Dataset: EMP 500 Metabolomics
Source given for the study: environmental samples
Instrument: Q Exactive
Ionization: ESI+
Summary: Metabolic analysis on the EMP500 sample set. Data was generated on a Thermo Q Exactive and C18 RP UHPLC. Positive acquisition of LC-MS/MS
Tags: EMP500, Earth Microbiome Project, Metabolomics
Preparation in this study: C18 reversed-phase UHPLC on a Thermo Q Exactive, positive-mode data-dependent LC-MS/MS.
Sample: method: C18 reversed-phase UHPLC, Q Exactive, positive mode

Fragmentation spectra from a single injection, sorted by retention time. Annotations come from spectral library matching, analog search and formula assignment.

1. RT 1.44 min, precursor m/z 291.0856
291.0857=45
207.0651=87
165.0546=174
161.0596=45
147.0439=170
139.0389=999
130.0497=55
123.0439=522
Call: [M+H]+, C15H14O6, Oc1cc(O)c2c(c1)OC(c1ccc(O)c(O)c1)C(O)C2, epicatechin [level 2] The spectrum does not separate it from 3`,4,4`,5,7-Pentahydroxyflavan (Oc1cc(O)c2c(c1)OC(c1ccc(O)c(O)c1)CC2O). Compound class: Phenylpropanoids and polyketides > Flavonoids.

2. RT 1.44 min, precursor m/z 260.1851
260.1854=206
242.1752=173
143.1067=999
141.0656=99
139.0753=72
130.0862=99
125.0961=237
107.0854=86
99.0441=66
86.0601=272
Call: Composition C13H26NO4+; not identified further.

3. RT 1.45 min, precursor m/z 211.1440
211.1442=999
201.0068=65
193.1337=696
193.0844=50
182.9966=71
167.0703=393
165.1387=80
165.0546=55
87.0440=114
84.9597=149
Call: Peaks explained: 193.1337 C11H17N2O+, 165.1387 C10H17N2+, 87.0440 C4H7O2+. Composition C11H19N2O2+; not identified further.

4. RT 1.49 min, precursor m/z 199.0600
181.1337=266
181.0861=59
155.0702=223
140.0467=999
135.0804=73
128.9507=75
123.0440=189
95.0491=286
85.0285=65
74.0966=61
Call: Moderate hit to Syringic acid, COc1cc(C(=O)O)cc(OC)c1O; C9H10O5 as [M+H]+. The formula is firmer than the structure.

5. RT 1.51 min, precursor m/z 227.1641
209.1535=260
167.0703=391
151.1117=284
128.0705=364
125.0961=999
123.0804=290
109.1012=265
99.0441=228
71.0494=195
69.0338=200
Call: Likely formula C13H22O3 ([M+H]+, ion C13H23O3+).

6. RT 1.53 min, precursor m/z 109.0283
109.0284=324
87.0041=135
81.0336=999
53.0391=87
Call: Composition C6H5O2+; not identified further. May be an in-source fragment.

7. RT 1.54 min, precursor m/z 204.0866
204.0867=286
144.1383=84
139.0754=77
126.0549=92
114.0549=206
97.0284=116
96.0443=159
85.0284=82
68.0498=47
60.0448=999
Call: Peaks explained: 126.0549 C6H8NO2+, 114.0549 C5H8NO2+, 97.0284 C5H5O2+, 96.0443 C5H6NO+, 85.0284 C4H5O2+, 60.0448 C2H6NO+. Composition C8H14NO5+; not identified further. Likely class: Organooxygen compounds.

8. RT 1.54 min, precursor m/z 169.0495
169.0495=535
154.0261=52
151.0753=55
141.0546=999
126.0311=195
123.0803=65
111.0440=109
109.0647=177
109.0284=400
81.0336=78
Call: Composition C8H9O4+; not identified further.
